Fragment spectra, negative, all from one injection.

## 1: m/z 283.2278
57.0342 : 100.0 <C3H5O->
83.0496 : 81.8 <C5H7O->
239.1660 : 94.9 <C14H23O3- loss of C3H8>
239.1978 : 89.3
ID: Composition C17H31O3-; not identified further. It comes off at 14.0 min. CE 30.

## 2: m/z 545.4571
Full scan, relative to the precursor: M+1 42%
59.0139 : 10.7 <C2H3O2->
83.0138 : 17.5 <C4H3O2->
130.9615 : 8.3
167.9772 : 8.8
231.1760 : 30.6 <C16H23O->
275.1655 : 98.3 <C17H23O3->
380.4143 : 8.8
488.3864 : 38.2 <C31H52O4-•>
545.4558 : 100.0 <precursor>
ID: Composition C35H61O4-; not identified further. It comes off at 13.9 min. CE 30.

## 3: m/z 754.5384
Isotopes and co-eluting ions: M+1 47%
99.8876 : 2.4
140.0129 : 4.1
152.0558 : 2.5
196.0361 : 3.2
277.2171 : 100.0 <C18H29O2->
278.2215 : 3.9
297.2799 : 39.6 <C19H37O2->
417.7214 : 2.9
494.3272 : 6.5
614.4364 : 2.7
750.6050 : 2.7
754.5373 : 11.1 <precursor>
ID: Lipid: PE 18:3_19:0 (C42H78NO8P, [M-H]-). It comes off at 14.5 min. CE 30.

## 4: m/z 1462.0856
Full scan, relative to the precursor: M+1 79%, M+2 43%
196.0385 : 2.3
208.9855 : 2.0
269.2485 : 36.4 <C17H33O2->
270.2542 : 9.0
281.2487 : 100.0 <C18H33O2->
282.2521 : 25.5
466.2917 : 4.5
479.5544 : 2.0
675.2274 : 2.3
730.5400 : 24.3
731.5443 : 24.6
732.5399 : 2.1
1434.0306 : 2.2
ID: Composition C80H155N2O16P2-; not identified further. Likely class: Glycerophospholipids. This ion alone may not settle the call. It comes off at 14.6 min. CE 30.

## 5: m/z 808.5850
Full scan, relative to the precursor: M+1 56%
164.1326 : 4.6
277.2199 : 4.5
281.2497 : 6.1
295.2640 : 37.6 <C19H35O2->
296.2707 : 6.4
305.2488 : 100.0 <C20H33O2->
351.0863 : 4.7
474.3947 : 5.2 <C30H52NO3->
796.0435 : 4.6
808.5930 : 8.5 <precursor>
ID: Likely formula C46H84NO8P ([M-H]-, ion C46H83NO8P-). Likely class: Glycerophospholipids. It comes off at 14.2 min. CE 30.
Ranked candidates for C46H84NO8P [M-H]-: 0.14 CCCCCC=CCC=CCC=CCCCCCCC(=O)OC(COC(=O)CCCCCCCC=CCCCCCCCCC)COP(=O)(O)OCCN(C)C (in silico) | 0.86 other

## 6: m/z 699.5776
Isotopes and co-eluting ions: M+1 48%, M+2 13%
140.0118 : 2.1
241.2174 : 24.8 <C15H29O2->
255.2329 : 9.9 <C16H31O2->
267.2333 : 2.6
281.2486 : 100.0 <C18H33O2->
418.2727 : 4.5
436.2837 : 8.5
ID: Level 4: C41H79O8-. It comes off at 14.9 min. CE 30.

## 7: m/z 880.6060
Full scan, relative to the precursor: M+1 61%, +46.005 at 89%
257.2286 : 19.9
297.2800 : 46.7 <C19H37O2->
301.2177 : 100.0 <C20H29O2->
302.2212 : 7.9
360.9225 : 6.0
806.5681 : 23.3
807.5783 : 9.2
ID: Level 3: PC 19:0_20:5 | C47H84NO8P | [M+CH3COO]-. It comes off at 13.1 min. CE 30.

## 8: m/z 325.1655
59.0138 : 92.2 <C2H3O2->
95.9829 : 81.0
325.1649 : 100.0 <precursor>
ID: Composition C17H25O6-; not identified further. This ion alone may not settle the call. It comes off at 13.3 min. CE 30.

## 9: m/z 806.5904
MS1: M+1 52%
255.2324 : 100.0 <C16H31O2->
269.2483 : 97.9 <C17H33O2->
283.2662 : 47.9
353.0436 : 17.5
385.3961 : 17.7
459.2488 : 23.8
618.1281 : 25.7
732.5461 : 40.0
ID: Lipid PC 33:0 (C41H82NO8P, [M+CH3COO]-); chains and positions are not fixed. It comes off at 14.4 min. CE 30.

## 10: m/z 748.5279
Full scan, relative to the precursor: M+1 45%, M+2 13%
140.0117 : 3.7
196.0379 : 3.5
203.1805 : 4.0
257.2275 : 20.3 <C19H29->
301.2173 : 100.0 <C20H29O2->
302.2206 : 6.3
446.3042 : 8.6 <C23H45NO5P->
464.3147 : 24.5 <C23H47NO6P->
748.5286 : 12.0 <precursor>
ID: Composition C43H75NO7P-; not identified further. Likely class: Glycerophospholipids. It comes off at 13.9 min. CE 30.

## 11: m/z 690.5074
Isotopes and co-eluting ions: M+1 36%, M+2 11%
140.0122 : 4.5 <C2H7NO4P->
241.1852 : 3.5
241.2172 : 100.0 <C15H29O2->
242.2221 : 6.0
255.2326 : 20.9 <C16H31O2->
256.2352 : 2.1
269.2486 : 45.0 <C17H33O2->
270.2521 : 2.1
466.2952 : 3.8
690.5089 : 11.6 <precursor>
ID: Level 3: PE 32:0 | C37H74NO8P | [M-H]-. It comes off at 13.3 min. CE 30.

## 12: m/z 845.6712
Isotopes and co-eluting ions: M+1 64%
101.0245 : 21.0 <C4H5O3->
111.0454 : 11.4 <C6H7O2->
113.0246 : 20.2 <C5H5O3->
131.0347 : 21.1 <C5H7O4->
147.0667 : 28.7 <C6H11O4->
168.0437 : 24.5 <C4H11NO4P->
268.2363 : 8.0
269.2489 : 40.4 <C17H33O2->
281.2495 : 17.6 <C18H33O2->
295.2629 : 62.1
301.2182 : 17.1 <C20H29O2->
302.2199 : 15.1
375.3076 : 8.4
484.4758 : 8.5
499.3904 : 7.3
577.6802 : 8.2
655.5883 : 100.0
688.5534 : 8.0
772.5859 : 25.0 <C43H83NO8P- loss of C4H11N>
785.6539 : 41.5 <C45H90N2O6P- loss of C2H4O2>
811.2252 : 7.5
ID: sphingomyelin; SM 41:1;O2; C46H93N2O6P; [M+HCOO]-. It comes off at 14.9 min. CE 30.

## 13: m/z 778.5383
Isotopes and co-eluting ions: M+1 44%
140.0112 : 8.4 <C2H7NO4P->
168.0442 : 2.3
196.0377 : 6.7 <C5H11NO5P->
203.1815 : 3.8
257.2275 : 18.9 <C19H29->
259.2442 : 3.9
281.2499 : 3.2
282.2534 : 3.0
295.2646 : 21.6 <C19H35O2->
297.2799 : 62.0 <C19H37O2->
298.2833 : 3.4
301.2173 : 100.0 <C20H29O2->
302.2206 : 5.5
303.2330 : 44.7 <C20H31O2->
304.2356 : 2.3
492.3067 : 2.9
494.3242 : 9.8 <C24H49NO7P->
778.5339 : 15.5 <precursor>
ID: Level 3: PE 39:5 | C44H78NO8P | [M-H]-. Only the total of carbons and double bonds is known. It comes off at 13.5 min. CE 30.

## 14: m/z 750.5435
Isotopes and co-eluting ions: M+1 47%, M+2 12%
203.1805 : 3.9
257.2274 : 20.5 <C19H29->
301.2173 : 100.0 <C20H29O2->
302.2209 : 6.5
448.3198 : 9.3 <C23H47NO5P->
466.3302 : 26.4 <C23H49NO6P->
750.5443 : 17.5 <precursor>
ID: Likely formula C43H78NO7P ([M-H]-, ion C43H77NO7P-). Likely class: Glycerophospholipids. It comes off at 14.3 min. CE 30.

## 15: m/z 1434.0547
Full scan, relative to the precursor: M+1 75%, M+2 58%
255.2335 : 11.7 <C16H31O2->
267.2330 : 100.0 <C17H31O2->
269.2492 : 44.0 <C17H33O2->
281.2503 : 36.0
427.5159 : 9.2
563.3526 : 7.9
613.7175 : 11.0
716.5250 : 44.5
ID: Composition C78H151N2O16P2-; not identified further. Likely class: Glycerophospholipids. This ion alone may not settle the call. It comes off at 14.0 min. CE 30.

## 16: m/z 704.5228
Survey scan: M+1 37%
170.0719 : 4.2
241.2180 : 11.7 <C15H29O2->
255.2329 : 100.0 <C16H31O2->
255.2649 : 7.1
256.2368 : 9.0
269.2486 : 58.7 <C17H33O2->
270.2521 : 7.4
311.9339 : 4.3
434.2737 : 4.4
704.5273 : 14.9 <precursor>
ID: Lipid PE 33:0 (C38H76NO8P, [M-H]-); chains and positions are not fixed. It comes off at 14.2 min. CE 30.

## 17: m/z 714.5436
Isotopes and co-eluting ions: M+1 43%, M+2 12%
253.2168 : 4.0 <C16H29O2->
265.2173 : 10.5 <C17H29O2->
279.2329 : 100.0 <C18H31O2->
280.2361 : 5.7
434.3029 : 4.1 <C22H45NO5P->
452.3148 : 8.1 <C22H47NO6P->
714.5439 : 12.7 <precursor>
ID: Likely formula C40H78NO7P ([M-H]-, ion C40H77NO7P-). Likely class: Glycerophospholipids. It comes off at 14.9 min. CE 30.

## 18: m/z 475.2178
57.0347 : 25.7 <C3H5O->
59.0140 : 100.0 <C2H3O2->
87.0086 : 32.7 <C3H3O3->
91.0622 : 24.7
98.8677 : 25.8
146.1941 : 25.2
187.8850 : 28.6
193.2114 : 23.9
193.9524 : 24.7
251.1134 : 26.8 <C10H19O7->
303.0234 : 24.0
ID: Composition C22H35O11-; not identified further. This ion alone may not settle the call. It comes off at 14.6 min. CE 30.

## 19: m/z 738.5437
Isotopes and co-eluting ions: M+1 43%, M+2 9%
279.2337 : 6.0 <C18H31O2->
291.2322 : 5.0 <C19H31O2->
305.2025 : 2.5
305.2486 : 100.0 <C20H33O2->
306.2513 : 6.2
432.2887 : 4.2 <C22H43NO5P->
450.3001 : 12.3 <C22H45NO6P->
738.5394 : 7.8 <precursor>
ID: Likely formula C42H78NO7P ([M-H]-, ion C42H77NO7P-). Likely class: Glycerophospholipids. It comes off at 15.0 min. CE 30.

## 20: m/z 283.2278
57.0344 : 85.1 <C3H5O->
59.0138 : 60.7 <C2H3O2->
83.0500 : 100.0 <C5H7O->
239.1670 : 54.5
ID: Composition C17H31O3-; not identified further. It comes off at 12.6 min. CE 30.
Ranked candidates for C17H32O3 [M-H]-: 0.10 6-oxoheptadecanoic acid, CCCCCCCCCCCC(=O)CCCCC(=O)O | 0.90 other

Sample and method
MS platform: Thermo Orbitrap ID-X Tribrid
Preparation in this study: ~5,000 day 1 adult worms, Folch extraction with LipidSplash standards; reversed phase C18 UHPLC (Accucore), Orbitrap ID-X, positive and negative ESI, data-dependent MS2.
Run type: pooled QC
Method: negative mode lipidomics, C18
Run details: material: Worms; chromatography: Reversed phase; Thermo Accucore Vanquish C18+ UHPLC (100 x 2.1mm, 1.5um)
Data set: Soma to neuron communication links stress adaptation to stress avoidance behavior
